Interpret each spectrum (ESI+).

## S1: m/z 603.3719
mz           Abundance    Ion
152.031      8            C5H7NNaO3+
168.101      14           C9H14NO2+
169.058      8            C5H10N2NaO3+
186.112      8            C9H16NO3+
197.090      8            C7H14N2NaO3+
237.084      7            C9H14N2NaO4+
254.111      7            C9H17N3NaO4+
261.121      10           C12H18N2NaO3+
264.095      11           C10H15N3NaO4+
279.131      23           C12H20N2NaO4+
296.121      9            C11H19N3NaO5+
325.147      10           C12H22N4NaO5+
344.255      22
361.186      9            C18H25N4O4+
362.167      12           C16H25N3NaO5+
371.266      8
389.179      7            C17H26N4NaO5+
390.163      9            C17H25N3NaO6+
407.189      33           C17H28N4NaO6+
456.319      21           C25H43N3NaO3+
457.302      22
475.313      126
476.317      19
558.350      44           C29H49N3NaO6+ (loss of CH3NO)
559.352      8
585.355      8
586.348      24           C30H49N3NaO7+ (loss of NH3)
603.372      999          C30H52N4NaO7+ (precursor)
Annotation?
Likely formula C30H52N4O7 ([M+Na]+, ion C30H52N4NaO7+). RT 6.4 min.

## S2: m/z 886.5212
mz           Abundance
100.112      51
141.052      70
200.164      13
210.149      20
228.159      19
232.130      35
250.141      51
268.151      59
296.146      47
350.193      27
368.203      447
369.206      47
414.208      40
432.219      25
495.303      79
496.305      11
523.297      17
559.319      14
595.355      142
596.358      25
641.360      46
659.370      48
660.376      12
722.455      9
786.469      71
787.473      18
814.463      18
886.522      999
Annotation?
Not annotated. RT 6.4 min.

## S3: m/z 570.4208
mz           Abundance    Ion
84.044       303          C4H6NO+
86.060       117          C4H8NO+
101.071      93           C4H9N2O+
103.086      448          C4H11N2O+
129.066      210          C5H9N2O2+
130.050      255          C5H8NO3+
147.076      378          C5H11N2O3+
156.065      76           C7H10NO3+
157.097      190          C7H13N2O2+
168.102      85           C9H14NO2+
183.076      112          C8H11N2O3+
185.092      86           C8H13N2O3+
197.092      91           C9H13N2O3+
214.118      914          C9H16N3O3+
215.102      192          C9H15N2O4+
232.129      999          C9H18N3O4+
251.236      173          C17H31O+
268.263      436          C17H34NO+
294.278      329          C19H36NO+
322.273      76           C20H36NO2+
340.283      101          C20H38NO3+
407.326      202          C24H43N2O3+
423.321      107          C24H43N2O4+
442.363      118          C24H48N3O4+
536.369      405
553.395      938          C29H53N4O6+ (loss of NH3)
554.397      161
556.063      90
Annotation?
Likely formula C29H52N4O6 ([M+NH4]+, ion C29H56N5O6+). Likely class: Peptidomimetics. RT 6.4 min.

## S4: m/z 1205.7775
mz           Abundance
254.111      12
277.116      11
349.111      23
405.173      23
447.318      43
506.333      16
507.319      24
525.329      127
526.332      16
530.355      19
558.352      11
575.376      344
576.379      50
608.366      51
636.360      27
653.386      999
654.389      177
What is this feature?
Not annotated. RT 6.4 min.

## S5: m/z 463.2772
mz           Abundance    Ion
83.049       11           C5H7O+
86.096       19           C5H12N+
100.112      20           C6H14N+
123.041      9            C5H8NaO2+
141.052      12           C5H10NaO3+
168.138      27           C10H18NO+
182.154      22           C11H20NO+
196.133      37           C11H18NO2+
210.148      23           C12H20NO2+
218.115      94           C11H17NNaO2+
219.118      6
232.130      67           C12H19NNaO2+
233.135      6
236.125      24           C11H19NNaO3+
239.175      5            C13H23N2O2+
250.141      29           C12H21NNaO3+
263.175      9            C15H23N2O2+
336.177      102          C16H27NNaO5+
337.181      8
350.193      98           C17H29NNaO5+
351.196      13
403.079      8
403.295      8
421.304      6
430.312      7
463.276      999          C23H40N2NaO6+ (precursor)
Identity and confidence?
Likely formula C23H40N2O6 ([M+Na]+, ion C23H40N2NaO6+). RT 6.5 min.
Chance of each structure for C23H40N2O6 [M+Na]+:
CCC(C)C1C(=O)OC(C(C)C)C(=O)OC(C(C)C)C(=O)N(C)C(C(C)C)C(=O)N1C (in silico): 0.11
CCC(C)C1C(=O)OC(C(C)C)C(=O)N(C)C(C(C)C)C(=O)OC(C(C)C)C(=O)N1C (in silico): 0.08
not listed: 0.81

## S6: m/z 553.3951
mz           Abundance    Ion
84.044       388          C4H6NO+
86.060       146          C4H8NO+
101.071      112          C4H9N2O+
103.086      499          C4H11N2O+
112.075      82           C6H10NO+
129.066      272          C5H9N2O2+
130.050      367          C5H8NO3+
147.076      403          C5H11N2O3+
157.097      223          C7H13N2O2+
183.076      113          C8H11N2O3+
185.092      94           C8H13N2O3+
197.092      96           C9H13N2O3+
214.118      715          C9H16N3O3+
215.102      183          C9H15N2O4+
232.129      999          C9H18N3O4+
233.226      65           C17H29+
251.236      172          C17H31O+
268.263      409          C17H34NO+
294.278      347          C19H36NO+
312.289      65           C19H38NO2+
322.273      69           C20H36NO2+
340.283      113          C20H38NO3+
407.326      205          C24H43N2O3+
423.321      133          C24H43N2O4+
425.337      74           C24H45N2O4+
442.362      80           C24H48N3O4+
536.369      261          C29H50N3O6+ (loss of NH3)
553.396      391          C29H53N4O6+ (precursor)
Annotation?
The ion is C29H53N4O6+. Possibly an in-source product of S3. RT 6.5 min.

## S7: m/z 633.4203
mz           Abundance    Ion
69.070       57           C5H9+
81.070       66           C6H9+
84.044       115          C4H6NO+
95.085       132          C7H11+
101.071      72           C4H9N2O+
103.086      148          C4H11N2O+
123.080      71           C8H11O+
129.066      101          C5H9N2O2+
130.050      242          C5H8NO3+
147.076      300          C5H11N2O3+
155.081      65           C7H11N2O2+
164.070      76           C9H10NO2+
183.076      61           C8H11N2O3+
214.118      237          C9H16N3O3+
215.102      92           C9H15N2O4+
232.129      999          C9H18N3O4+
233.132      64
247.128      83           C10H19N2O5+
261.221      74           C18H29O+
275.236      729          C19H31O+
276.240      103
303.268      77           C21H35O+
331.262      188          C22H35O2+
374.304      193          C24H40NO2+
402.299      150          C25H40NO3+
487.352      61           C29H47N2O4+
616.394      65           C34H54N3O7+ (loss of NH3)
633.419      90           C34H57N4O7+ (precursor)
Best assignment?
Likely formula C34H56N4O7 ([M+H]+, ion C34H57N4O7+). RT 6.5 min.

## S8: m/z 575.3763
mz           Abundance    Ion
67.054       8            C5H7+
81.070       16           C6H9+
95.085       15           C7H11+
109.101      7            C8H13+
123.053      8            C4H8N2NaO+
126.052      11           C4H9NNaO2+
151.047      13           C5H8N2NaO2+
152.031      10           C5H7NNaO3+
169.058      12           C5H10N2NaO3+
175.086      12           C10H11N2O+
223.068      11           C8H12N2NaO4+
254.111      7
279.132      7
279.232      12           C18H31O2+
297.144      31           C14H21N2O5+
306.106      7
316.260      16           C19H35NNaO+
334.100      9            C13H17N3NaO6+
343.270      10
351.126      22           C13H20N4NaO6+
428.324      30           C24H43N3NaO2+
429.307      38
447.318      186
448.321      23
530.355      81           C28H49N3NaO5+ (loss of CH3NO)
531.358      14
558.350      33           C29H49N3NaO6+ (loss of NH3)
575.376      999          C29H52N4NaO6+ (precursor)
Which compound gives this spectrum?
Likely formula C29H52N4O6 ([M+Na]+, ion C29H52N4NaO6+). RT 6.5 min.

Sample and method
Species: Alternaria
MS platform: Q Exactive
Extract: ethyl acetate
Method: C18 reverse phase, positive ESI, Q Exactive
Material: fungal culture extract
Time: 3 weeks
Data set: Chemical and Genetic Fungal Diversity
Accession: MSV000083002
